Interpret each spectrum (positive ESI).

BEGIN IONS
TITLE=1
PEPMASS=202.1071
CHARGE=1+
202.107 999 C9H16NO4+ (precursor)
142.086 401 C7H12NO2+ (loss of C2H4O2)
184.097 373 C9H14NO3+ (loss of H2O)
116.034 348 C4H6NO3+ (loss of C5H10O)
124.076 345 C7H10NO+ (loss of C2H6O3)
98.024 282 C4H4NO2+ (loss of C5H12O2)
73.029 158 C3H5O2+ (loss of C6H11NO2)
100.039 139 C4H6NO2+ (loss of C5H10O2)
72.045 134 C3H6NO+ (loss of C6H10O3)
86.096 129 C5H12N+ (loss of C4H4O4)
160.097 122 C7H14NO3+ (loss of C2H2O)
95.049 112 C6H7O+ (loss of C3H9NO3)
69.070 83 C5H9+ (loss of C4H7NO4)
57.070 75 C4H9+ (loss of C5H7NO4)
70.029 74 C3H4NO+ (loss of C6H12O3)
85.065 72 C5H9O+ (loss of C4H7NO3)
113.060 60 C6H9O2+ (loss of C3H7NO2)
156.102 50 C8H14NO2+ (loss of CH2O2)
166.086 47 C9H12NO2+ (loss of 2 H2O)
87.080 46 C5H11O+ (loss of C4H5NO3)
67.055 44 C5H7+ (loss of C4H9NO4)
103.075 41 C5H11O2+ (loss of C4H5NO2)
90.055 38 C3H8NO2+ (loss of C6H8O2)
174.113 36 C8H16NO3+ (loss of CO)
156.138 35
200.071 35
96.081 34 C6H10N+ (loss of C3H6O4)
132.102 31 C6H14NO2+ (loss of C3H2O2)
55.018 30 C3H3O+ (loss of C6H13NO3)
130.086 27 C6H12NO2+ (loss of C3H4O2)
131.070 23 C6H11O3+ (loss of C3H5NO)
146.060 23
112.076 19 C6H10NO+ (loss of C3H6O3)
174.055 19
74.024 19 C2H4NO2+ (loss of C7H12O2)
148.097 17 C6H14NO3+ (loss of C3H2O)
END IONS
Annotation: Composition C9H16NO4+; not identified further. Likely class: Organooxygen compounds. RT 0.5 min.

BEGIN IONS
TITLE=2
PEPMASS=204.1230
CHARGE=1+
158.118 999 C8H16NO2+ (loss of CH2O2)
86.096 144 C5H12N+ (loss of C4H6O4)
112.112 123 C7H14N+ (loss of C2H4O4)
98.096 102 C6H12N+ (loss of C3H6O4)
102.055 93 C4H8NO2+ (loss of C5H10O2)
157.076 78
88.039 77 C3H6NO2+ (loss of C6H12O2)
129.138 71
84.045 69 C4H6NO+ (loss of C5H12O3)
84.081 63 C5H10N+ (loss of C4H8O4)
126.055 57 C6H8NO2+ (loss of C3H10O2)
114.055 52 C5H8NO2+ (loss of C4H10O2)
140.107 48 C8H14NO+ (loss of CH2O2 + H2O)
96.044 48 C5H6NO+ (loss of C4H12O3)
72.081 46 C4H10N+ (loss of C5H8O4)
70.065 43 C4H8N+ (loss of C5H10O4)
159.121 40
144.102 40
130.065 38
90.055 38
186.113 37
162.055 36
116.071 34
85.028 34
69.070 33
END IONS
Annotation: Composition C9H18NO4+; not identified further. Likely class: Carboxylic acids and derivatives. RT 0.5 min.

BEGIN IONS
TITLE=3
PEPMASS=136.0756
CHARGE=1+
91.054 999 C7H7+ (loss of CH3NO)
136.076 565 C8H10NO+ (precursor)
119.049 507 C8H7O+ (loss of NH3)
118.065 92 C8H8N+ (loss of H2O)
107.049 42 C7H7O+ (loss of CH3N)
92.057 32
92.049 32
109.065 32
END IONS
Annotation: Composition C8H10NO+; not identified further. Possibly formed in the source. RT 0.5 min.

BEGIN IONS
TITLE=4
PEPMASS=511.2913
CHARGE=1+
493.281 999 C28H37N4O4+ (loss of H2O)
265.086 546 C17H13O3+
155.118 448 C8H15N2O+
98.096 412 C6H12N+
251.070 393 C16H11O3+
84.081 348 C5H10N+
511.292 337 C28H39N4O5+ (precursor)
100.076 225 C5H10NO+
112.112 187 C7H14N+
214.191 172 C11H24N3O+
119.050 123 C8H7O+
494.282 117
169.133 110 C9H17N2O+
129.138 100 C7H17N2+
120.057 100
322.143 95 C20H20NO3+ (loss of C8H19N3O2)
229.202 95 C11H25N4O+
476.255 94 C28H34N3O4+ (loss of H2O + NH3)
225.091 80 C15H13O2+
70.065 75 C4H8N+
129.102 73 C6H13N2O+
212.176 38
419.197 36
113.071 35
110.071 34
493.209 33
238.155 30
84.045 30
END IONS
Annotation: C28H39N4O5+; most likely C28H38N4O5 as [M+H]+. No structure assigned. RT 0.5 min.

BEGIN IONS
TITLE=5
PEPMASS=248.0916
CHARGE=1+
202.086 999 C12H12NO2+ (loss of CH2O2)
72.081 192
123.044 178 C7H7O2+ (loss of C6H7NO2)
165.055 137 C9H9O3+ (loss of C4H5NO)
118.086 120
84.044 98 C4H6NO+ (loss of C9H8O3)
119.049 91 C8H7O+ (loss of C5H7NO3)
248.092 83 C13H14NO4+ (precursor)
147.044 81 C9H7O2+ (loss of C4H7NO2)
203.090 65
84.081 49 C5H10N+ (loss of C8H4O4)
230.138 44
200.071 41 C12H10NO2+ (loss of CH4O2)
184.096 40
86.096 40
230.102 37
136.076 35
130.050 31
END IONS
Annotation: Composition C13H14NO4+; not identified further. RT 0.5 min.

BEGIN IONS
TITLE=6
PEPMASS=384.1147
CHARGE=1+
252.073 999 C9H10N5O4+ from *n1cnc2c(NC(CC(=O)O)C(=O)O)ncnc21
384.115 113 C14H18N5O8+ (precursor)
162.077 110 C7H8N5+
234.062 98 C9H8N5O3+ (loss of C5H10O5)
136.062 79 C5H6N5+ protonated adenine
206.067 57 C8H8N5O2+ (loss of C6H10O6)
192.051 55 C7H6N5O2+ (loss of C7H12O6)
188.056 47 C8H6N5O+ (loss of C6H12O7)
253.075 46
END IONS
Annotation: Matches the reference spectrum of S-N6-succinyladenosine. Formula C14H17N5O8, ion [M+H]+, structure O=C(O)CC(Nc1ncnc2c1ncn2C1OC(CO)C(O)C1O)C(=O)O. Class: Nucleosides, nucleotides, and analogues / Purine nucleosides. RT 0.6 min.

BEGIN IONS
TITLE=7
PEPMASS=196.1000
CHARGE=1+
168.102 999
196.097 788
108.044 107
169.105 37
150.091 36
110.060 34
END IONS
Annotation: Not annotated. RT 0.5 min.

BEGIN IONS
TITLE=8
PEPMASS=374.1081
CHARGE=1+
198.076 999 C9H12NO4+ (loss of C6H8O6)
124.039 551 C6H6NO2+
180.065 221 C9H10NO3+ (loss of C6H10O7)
141.018 133 C6H5O4+
106.029 133 C6H4NO+
85.028 82 C4H5O2+
212.091 65 C10H14NO4+ (loss of C5H6O6)
126.055 45 C6H8NO2+
113.023 44 C5H5O3+
199.079 39
374.106 34 C15H20NO10+ (precursor)
73.029 30
END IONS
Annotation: Composition C15H20NO10+; not identified further. Likely class: Organooxygen compounds. RT 0.5 min.

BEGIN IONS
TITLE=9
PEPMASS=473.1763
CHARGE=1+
208.060 999 C10H10NO4+
389.134 487 C19H21N2O7+ (loss of CH8O4)
165.055 373 C9H9O3+
97.028 322 C5H5O2+
130.050 280 C5H8NO3+
182.081 276 C9H12NO3+
136.076 272 C8H10NO+
294.097 255 C14H16NO6+ (loss of C6H13NO5)
81.034 242 C5H5O+
238.071 225 C11H12NO5+
248.091 198 C13H14NO4+
437.155 165 C20H25N2O9+ (loss of 2 H2O)
202.086 150 C12H12NO2+
256.081 144 C11H14NO6+
194.081 139 C10H12NO3+
84.044 135 C4H6NO+
176.070 131 C10H10NO2+
162.055 127 C9H8NO2+
148.076 103 C9H10NO+
111.044 99 C6H7O2+
164.070 99 C9H10NO2+
192.065 97 C10H10NO3+
123.044 93 C7H7O2+
147.044 91 C9H7O2+
226.071 85 C10H12NO5+
114.055 73 C5H8NO2+
204.102 72 C12H14NO2+
142.050 62 C6H8NO3+
119.049 61 C8H7O+
455.164 61 C20H27N2O10+ (loss of H2O)
180.065 60 C9H10NO3+
250.107 60 C13H16NO4+
419.144 60 C20H23N2O8+ (loss of 3 H2O)
134.060 58 C8H8NO+
110.060 57 C6H8NO+
310.128 57 C15H20NO6+ (loss of C5H9NO5)
END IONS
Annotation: C20H29N2O11+; most likely C20H28N2O11 as [M+H]+. No structure assigned. Likely class: Carboxylic acids and derivatives. RT 0.5 min.
Chance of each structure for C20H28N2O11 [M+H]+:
- O=C(CCC(NCC(=O)C(O)C(O)C(O)CO)C(=O)O)NC(Cc1ccc(O)cc1)C(=O)O (in silico): 12%
- none of these: 88%

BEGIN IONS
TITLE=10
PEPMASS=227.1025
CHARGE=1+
116.071 999 C5H10NO2+ (loss of C5H5NO2)
84.044 603 C4H6NO+ (loss of C6H9NO3)
70.065 389 C4H8N+ (loss of C6H7NO4)
227.103 208 C10H15N2O4+ (precursor)
139.039 148 C7H7O3+ (loss of C3H8N2O)
181.097 140 C9H13N2O2+ (loss of CH2O2)
133.032 140
209.092 109 C10H13N2O3+ (loss of H2O)
84.081 95 C5H10N+ (loss of C5H5NO4)
126.055 77 C6H8NO2+ (loss of C4H7NO2)
154.050 75 C7H8NO3+ (loss of C3H7NO)
182.045 61 C8H8NO4+ (loss of C2H7N)
108.044 59 C6H6NO+ (loss of C4H9NO3)
86.096 46 C5H12N+ (loss of C5H3NO4)
138.055 39
200.055 37
END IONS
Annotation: C10H15N2O4+; most likely C10H14N2O4 as [M+H]+. No structure assigned. Likely class: Carboxylic acids and derivatives. RT 0.6 min.

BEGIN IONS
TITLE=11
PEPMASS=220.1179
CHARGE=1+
90.055 999 C3H8NO2+ (loss of C6H10O3)
202.107 264 C9H16NO4+ (loss of H2O)
184.097 211 C9H14NO3+ (loss of 2 H2O)
220.118 203 C9H18NO5+ (precursor)
116.034 149 C4H6NO3+ from *C(=O)NCCC(=O)O
124.076 147 C7H10NO+ (loss of C2H8O4)
98.024 97 C4H4NO2+ (loss of C5H14O3)
85.065 90 C5H9O+ (loss of C4H9NO4)
72.045 87 C3H6NO+ (loss of C6H12O4)
175.086 85
103.075 83 C5H11O2+ from *C(O)C(C)(C)CO
142.086 73 C7H12NO2+ (loss of C2H6O3)
95.049 40 C6H7O+ (loss of C3H11NO4)
69.070 39 C5H9+ (loss of C4H9NO5)
57.070 33 C4H9+ (loss of C5H9NO5)
86.096 33 C5H12N+ (loss of C4H6O5)
158.060 32
59.050 31 C3H7O+ (loss of C6H11NO4)
END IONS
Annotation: Putatively pantothenic acid (C9H17NO5, [M+H]+): N(CCC(=O)O)C(=O)C(O)C(C)(C)CO. (Organic oxygen compounds / Organooxygen compounds). RT 0.5 min.

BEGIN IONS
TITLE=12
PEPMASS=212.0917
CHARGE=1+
212.091 999 C10H14NO4+ (precursor)
152.071 799 C8H10NO2+ (loss of C2H4O2)
126.055 704 C6H8NO2+ (loss of C4H6O2)
194.081 620 C10H12NO3+ (loss of H2O)
87.044 502 C4H7O2+ (loss of C6H7NO2)
133.032 249
184.097 135 C9H14NO3+ (loss of CO)
70.065 120 C4H8N+ (loss of C6H6O4)
134.060 100 C8H8NO+ (loss of C2H6O3)
84.081 88 C5H10N+ (loss of C5H4O4)
166.086 69 C9H12NO2+ (loss of CH2O2)
86.096 56
124.076 48 C7H10NO+ (loss of C3H4O3)
72.081 42 C4H10N+ (loss of C6H4O4)
183.085 34
153.075 29
86.060 26
194.045 25
167.118 25
98.060 25
96.044 25
193.096 25
61.011 24
108.044 24
END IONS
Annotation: C10H14NO4+; most likely C10H13NO4 as [M+H]+. No structure assigned. RT 0.5 min.

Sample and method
Source given for the study: C57BL/6N
Acquired on: Q Exactive
Extract: methanol-water (1:1)
Latitude and longitude as deposited: 42.06 N, 87.67 W
Material: control food
Time: necropsy
Method: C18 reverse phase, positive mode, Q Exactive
Data set: ONR Primary - Stool
